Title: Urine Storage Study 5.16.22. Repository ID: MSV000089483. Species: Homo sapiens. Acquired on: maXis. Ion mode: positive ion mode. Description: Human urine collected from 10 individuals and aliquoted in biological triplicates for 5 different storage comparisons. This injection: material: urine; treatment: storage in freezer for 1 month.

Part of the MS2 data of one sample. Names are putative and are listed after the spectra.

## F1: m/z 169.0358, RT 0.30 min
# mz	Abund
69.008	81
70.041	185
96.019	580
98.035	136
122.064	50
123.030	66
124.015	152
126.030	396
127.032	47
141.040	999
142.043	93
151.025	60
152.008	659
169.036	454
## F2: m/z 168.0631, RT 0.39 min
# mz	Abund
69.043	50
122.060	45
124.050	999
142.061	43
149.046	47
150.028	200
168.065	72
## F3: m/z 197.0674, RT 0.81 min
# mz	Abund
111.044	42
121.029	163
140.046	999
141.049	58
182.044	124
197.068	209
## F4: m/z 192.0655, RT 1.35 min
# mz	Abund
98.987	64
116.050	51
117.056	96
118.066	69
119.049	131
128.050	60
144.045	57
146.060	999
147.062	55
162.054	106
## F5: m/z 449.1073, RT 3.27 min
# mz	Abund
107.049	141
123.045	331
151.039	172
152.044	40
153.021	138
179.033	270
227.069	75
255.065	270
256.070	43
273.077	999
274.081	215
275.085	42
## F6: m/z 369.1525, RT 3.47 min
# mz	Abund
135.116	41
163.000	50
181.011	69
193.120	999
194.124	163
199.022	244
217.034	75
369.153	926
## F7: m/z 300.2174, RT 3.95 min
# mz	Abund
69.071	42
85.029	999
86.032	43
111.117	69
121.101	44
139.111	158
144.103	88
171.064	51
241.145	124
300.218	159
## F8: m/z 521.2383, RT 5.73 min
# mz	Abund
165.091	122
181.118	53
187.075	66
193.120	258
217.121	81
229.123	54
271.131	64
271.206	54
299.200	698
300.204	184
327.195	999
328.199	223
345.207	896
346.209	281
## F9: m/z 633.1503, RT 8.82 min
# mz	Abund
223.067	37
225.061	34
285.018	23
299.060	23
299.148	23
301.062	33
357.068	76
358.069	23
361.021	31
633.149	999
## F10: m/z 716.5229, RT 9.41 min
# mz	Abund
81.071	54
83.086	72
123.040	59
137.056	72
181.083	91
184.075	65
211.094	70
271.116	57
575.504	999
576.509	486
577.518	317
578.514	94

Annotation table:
F1 (169.0358): The precursor loses CO (carbon monoxide) to 141.040. Level 2: Uric acid | C5H4N4O3 | [M+H]+ | O=c1[nH]c(=O)c2[nH]c(=O)[nH]c2[nH]1
F2 (168.0631): Ion C6H11NNaO3+, likely [M+Na]+ of C6H11NO3; structure open. This ion alone may not settle the call.
F3 (197.0674): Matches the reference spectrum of 1,7-dimethyluric acid. Formula C7H8N4O3, ion [M+H]+, structure Cn1c(=O)[nH]c2[nH]c(=O)n(C)c2c1=O.
F4 (192.0655): Fragment formulas: 146.060 C9H8NO+, 144.045 C9H6NO+, 128.050 C9H6N+, 119.049 C8H7O+, 118.066 C8H8N+, 116.050 C8H6N+. Ion C10H10NO3+, likely [M+H]+ of C10H9NO3; structure open. Likely class: Indoles and derivatives.
F5 (449.1073): Fragments: 273.077 C15H13O5+, 255.065 C15H11O4+, 151.039 C8H7O3+, 123.045 C7H7O2+, 107.049 C7H7O+. Composition C21H21O11+; not identified further.
F6 (369.1525): Fragment formulas: 217.034 C8H9O7+, 199.022 C6H8NaO6+, 193.120 C10H18NaO2+, 181.011 C6H6NaO5+. Ion C16H26NaO8+, likely [M+Na]+ of C16H26O8; structure open.
F7 (300.2174): Peaks explained: 144.103 C7H14NO2+, 139.111 C9H15O+, 111.117 C8H15+, 85.029 C4H5O2+. Composition C16H30NO4+; not identified further.
F8 (521.2383): Ion C27H37O10+, likely [M+H]+ of C27H36O10; structure open.
Structure candidates for C27H36O10 [M+H]+, most likely first: CCCCCc1cc(O)c2c(c1)OC(C)(C)C1CCC(C(=O)OC3OC(C(=O)O)C(O)C(O)C3O)=CC21 (0.42); CCCCCc1cc(OC2OC(C(=O)O)C(O)C(O)C2O)c2c(c1)OC(C)(C)C1CCC(C(=O)O)=CC21 (0.05); something else (0.53)
F9 (633.1503): Unassigned.
F10 (716.5229): Composition C39H75NO8P+; not identified further.
